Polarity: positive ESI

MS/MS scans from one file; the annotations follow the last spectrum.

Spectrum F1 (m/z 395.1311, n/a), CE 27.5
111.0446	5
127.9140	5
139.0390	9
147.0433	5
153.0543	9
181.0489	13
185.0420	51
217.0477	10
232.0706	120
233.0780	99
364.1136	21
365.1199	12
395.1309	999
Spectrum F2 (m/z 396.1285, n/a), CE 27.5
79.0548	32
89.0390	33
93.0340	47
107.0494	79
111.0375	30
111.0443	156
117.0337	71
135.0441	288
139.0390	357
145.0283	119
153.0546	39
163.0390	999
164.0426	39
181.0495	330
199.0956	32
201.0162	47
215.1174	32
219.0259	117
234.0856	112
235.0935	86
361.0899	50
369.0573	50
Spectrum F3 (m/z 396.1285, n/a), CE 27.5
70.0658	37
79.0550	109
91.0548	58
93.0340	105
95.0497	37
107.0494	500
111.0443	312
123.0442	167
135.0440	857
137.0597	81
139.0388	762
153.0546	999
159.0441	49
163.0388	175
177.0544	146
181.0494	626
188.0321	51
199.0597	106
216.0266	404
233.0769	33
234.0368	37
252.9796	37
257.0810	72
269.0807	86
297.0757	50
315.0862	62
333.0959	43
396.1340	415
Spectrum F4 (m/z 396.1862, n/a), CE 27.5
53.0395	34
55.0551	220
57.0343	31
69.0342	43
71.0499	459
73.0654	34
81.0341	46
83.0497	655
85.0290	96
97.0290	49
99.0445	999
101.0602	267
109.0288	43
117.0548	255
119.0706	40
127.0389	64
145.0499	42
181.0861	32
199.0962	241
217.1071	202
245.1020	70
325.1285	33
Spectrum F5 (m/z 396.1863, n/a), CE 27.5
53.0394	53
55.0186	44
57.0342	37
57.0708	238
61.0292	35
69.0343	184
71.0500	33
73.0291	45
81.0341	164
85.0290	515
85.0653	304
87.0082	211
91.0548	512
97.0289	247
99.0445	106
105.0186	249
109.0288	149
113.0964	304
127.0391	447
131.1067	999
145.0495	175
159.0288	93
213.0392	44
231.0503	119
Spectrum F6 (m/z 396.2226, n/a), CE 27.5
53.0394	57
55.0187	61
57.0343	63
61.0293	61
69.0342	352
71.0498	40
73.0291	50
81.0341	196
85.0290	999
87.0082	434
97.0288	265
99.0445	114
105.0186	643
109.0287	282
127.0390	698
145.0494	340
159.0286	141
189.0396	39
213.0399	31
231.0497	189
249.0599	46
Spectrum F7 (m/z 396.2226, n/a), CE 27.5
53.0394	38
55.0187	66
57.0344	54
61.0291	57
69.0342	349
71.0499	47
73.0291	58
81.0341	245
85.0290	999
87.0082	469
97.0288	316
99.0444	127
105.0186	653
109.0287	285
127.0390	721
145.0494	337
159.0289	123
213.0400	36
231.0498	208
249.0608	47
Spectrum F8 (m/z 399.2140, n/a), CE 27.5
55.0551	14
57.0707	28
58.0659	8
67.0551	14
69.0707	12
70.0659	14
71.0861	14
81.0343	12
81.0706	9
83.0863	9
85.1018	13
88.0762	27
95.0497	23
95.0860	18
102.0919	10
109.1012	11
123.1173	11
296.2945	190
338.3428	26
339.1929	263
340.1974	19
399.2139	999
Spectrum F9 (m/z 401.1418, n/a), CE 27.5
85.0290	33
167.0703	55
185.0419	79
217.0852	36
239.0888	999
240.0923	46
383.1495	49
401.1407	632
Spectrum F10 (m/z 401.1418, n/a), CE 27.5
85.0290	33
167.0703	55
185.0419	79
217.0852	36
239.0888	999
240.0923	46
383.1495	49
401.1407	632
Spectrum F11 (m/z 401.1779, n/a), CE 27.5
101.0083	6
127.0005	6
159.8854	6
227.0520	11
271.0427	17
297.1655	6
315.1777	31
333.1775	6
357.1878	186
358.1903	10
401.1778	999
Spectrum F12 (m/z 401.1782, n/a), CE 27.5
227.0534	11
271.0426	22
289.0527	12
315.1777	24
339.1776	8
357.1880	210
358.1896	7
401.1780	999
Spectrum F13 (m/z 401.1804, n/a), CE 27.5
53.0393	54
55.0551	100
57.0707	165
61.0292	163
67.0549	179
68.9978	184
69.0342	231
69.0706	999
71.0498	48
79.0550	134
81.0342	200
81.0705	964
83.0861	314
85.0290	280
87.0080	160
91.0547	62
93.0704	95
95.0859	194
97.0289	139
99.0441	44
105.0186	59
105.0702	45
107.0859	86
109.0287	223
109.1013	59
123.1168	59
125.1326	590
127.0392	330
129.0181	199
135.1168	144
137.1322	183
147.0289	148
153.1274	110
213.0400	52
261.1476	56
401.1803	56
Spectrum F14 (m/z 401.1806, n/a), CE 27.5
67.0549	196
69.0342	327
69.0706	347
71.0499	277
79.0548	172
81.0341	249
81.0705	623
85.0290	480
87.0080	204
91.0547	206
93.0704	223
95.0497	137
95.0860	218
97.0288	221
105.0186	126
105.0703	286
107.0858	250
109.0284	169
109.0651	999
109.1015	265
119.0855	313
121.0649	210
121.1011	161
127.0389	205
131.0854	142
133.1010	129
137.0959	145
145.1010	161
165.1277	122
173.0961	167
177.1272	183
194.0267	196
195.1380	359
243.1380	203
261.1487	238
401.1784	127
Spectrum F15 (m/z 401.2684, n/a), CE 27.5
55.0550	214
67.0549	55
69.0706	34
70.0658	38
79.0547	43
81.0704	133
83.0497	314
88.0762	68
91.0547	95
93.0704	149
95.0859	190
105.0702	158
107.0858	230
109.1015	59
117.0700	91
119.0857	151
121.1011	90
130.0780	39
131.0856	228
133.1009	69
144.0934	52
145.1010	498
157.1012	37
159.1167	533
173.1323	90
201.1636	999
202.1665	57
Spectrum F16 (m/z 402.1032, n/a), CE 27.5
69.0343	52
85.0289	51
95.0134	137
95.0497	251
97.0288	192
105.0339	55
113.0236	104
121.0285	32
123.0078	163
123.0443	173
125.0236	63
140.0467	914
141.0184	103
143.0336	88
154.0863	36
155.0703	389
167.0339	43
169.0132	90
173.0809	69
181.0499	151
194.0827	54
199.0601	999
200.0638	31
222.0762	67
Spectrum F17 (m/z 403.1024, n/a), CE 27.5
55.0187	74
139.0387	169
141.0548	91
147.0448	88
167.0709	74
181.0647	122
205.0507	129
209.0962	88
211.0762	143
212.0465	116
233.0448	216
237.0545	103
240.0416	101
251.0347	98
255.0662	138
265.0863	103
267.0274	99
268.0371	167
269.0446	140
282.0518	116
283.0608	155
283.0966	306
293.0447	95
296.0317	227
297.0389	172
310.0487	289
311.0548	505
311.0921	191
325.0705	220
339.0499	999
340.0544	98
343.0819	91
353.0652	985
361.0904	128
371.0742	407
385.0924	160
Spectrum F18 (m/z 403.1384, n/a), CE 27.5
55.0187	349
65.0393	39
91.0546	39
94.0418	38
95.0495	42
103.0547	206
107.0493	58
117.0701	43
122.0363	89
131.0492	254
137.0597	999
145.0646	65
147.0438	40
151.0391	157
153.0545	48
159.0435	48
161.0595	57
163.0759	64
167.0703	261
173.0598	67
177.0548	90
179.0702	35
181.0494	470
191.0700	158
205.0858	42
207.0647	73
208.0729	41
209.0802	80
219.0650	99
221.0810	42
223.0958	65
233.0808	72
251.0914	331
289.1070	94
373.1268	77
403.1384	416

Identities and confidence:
F1 (395.1311): Neutral formula C17H24O9 ([M+Na]+); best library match Syringin, SMILES COc1cc(C=CCO)cc(OC)c1OC1OC(CO)C(O)C(O)C1O. Stereochemistry is not determined.
F2 (396.1285): C18H22NO9+; most likely C18H18O9 as [M+NH4]+. No structure assigned.
Candidates for C18H18O9 [M+NH4]+, with the chance of each: O=C(CC(O)c1ccc(O)c(O)c1)OC(Cc1ccc(O)c(O)c1)C(=O)O (in silico), p=0.10; other, p=0.90
F3 (396.1285): Tentative composition C18H22NO9+.
F4 (396.1862): C16H30NO10+; most likely C16H26O10 as [M+NH4]+. No structure assigned. (p = 0.99)
F5 (396.1863): Fragment formulas: 131.1067 C7H15O2+, 91.0548 C7H7+, 85.0290 C4H5O2+. C16H30NO10+; most likely C16H26O10 as [M+NH4]+. No structure assigned. (p = 0.96).
Candidates for C16H26O10 [M+NH4]+, with the chance of each: CCCCCCC(=O)OC1OC(COC(=O)CC(=O)O)C(O)C(O)C1O (in silico), p=0.17; other, p=0.83
F6 (396.2226): C17H34NO9+; most likely C17H30O9 as [M+NH4]+. No structure assigned. (p = 0.98).
Candidates for C17H30O9 [M+NH4]+, with the chance of each: CCCCCCCCOC1OC(COC(=O)CC(=O)O)C(O)C(O)C1O (in silico), p=0.17; other, p=0.83
F7 (396.2226): Assigned ions: 127.0390 C6H7O3+, 105.0186 C3H5O4+, 85.0290 C4H5O2+. C17H34NO9+; most likely C17H30O9 as [M+NH4]+. No structure assigned. (p = 0.98).
Candidates for C17H30O9 [M+NH4]+, with the chance of each: CCCCCCCCOC1OC(COC(=O)CC(=O)O)C(O)C(O)C1O (in silico), p=0.17; other, p=0.83
F8 (399.2140): Peaks explained: 339.1929 C20H28NaO3+, 95.0497 C6H7O+, 57.0707 C4H9+. C22H32NaO5+; most likely C22H32O5 as [M+Na]+. No structure assigned. (p = 0.91)
F9 (401.1418): C16H26NaO10+; most likely C16H26O10 as [M+Na]+. No structure assigned.
F10 (401.1418): C16H26NaO10+; most likely C16H26O10 as [M+Na]+. No structure assigned. (p = 0.92)
F11 (401.1779): C17H30NaO9+; most likely C17H30O9 as [M+Na]+. No structure assigned.
Candidates for C17H30O9 [M+Na]+, with the chance of each: CCCCCCCCOC1OC(COC(=O)CC(=O)O)C(O)C(O)C1O (in silico), p=0.20; other, p=0.80
F12 (401.1782): Main product ions: 357.1880 C16H30NaO7+, 315.1777 C14H28NaO6+. C17H30NaO9+; most likely C17H30O9 as [M+Na]+. No structure assigned. (p = 0.98).
Candidates for C17H30O9 [M+Na]+, with the chance of each: CCCCCCCCOC1OC(COC(=O)CC(=O)O)C(O)C(O)C1O (in silico), p=0.20; other, p=0.80
F13 (401.1804): Assigned ions: 81.0705 C6H9+, 69.0706 C5H9+. Composition C19H29O9+; not identified further. (p = 0.98)
F14 (401.1806): C19H29O9+; most likely C19H28O9 as [M+H]+. No structure assigned.
F15 (401.2684): Peaks explained: 201.1636 C15H21+, 159.1167 C12H15+, 145.1010 C11H13+, 131.0856 C10H11+, 107.0858 C8H11+, 83.0497 C5H7O+. The ion is best explained as C25H37O4+.
F16 (402.1032): Peaks explained: 199.0601 C9H11O5+, 155.0703 C8H11O3+, 97.0288 C5H5O2+, 95.0497 C6H7O+. Formula only (level 4): ion C16H20NO11+; adduct uncertain.
F17 (403.1024): C20H19O9+; most likely C20H18O9 as [M+H]+. No structure assigned. (p = 0.96)
F18 (403.1384): C21H23O8+; most likely C21H22O8 as [M+H]+. No structure assigned.
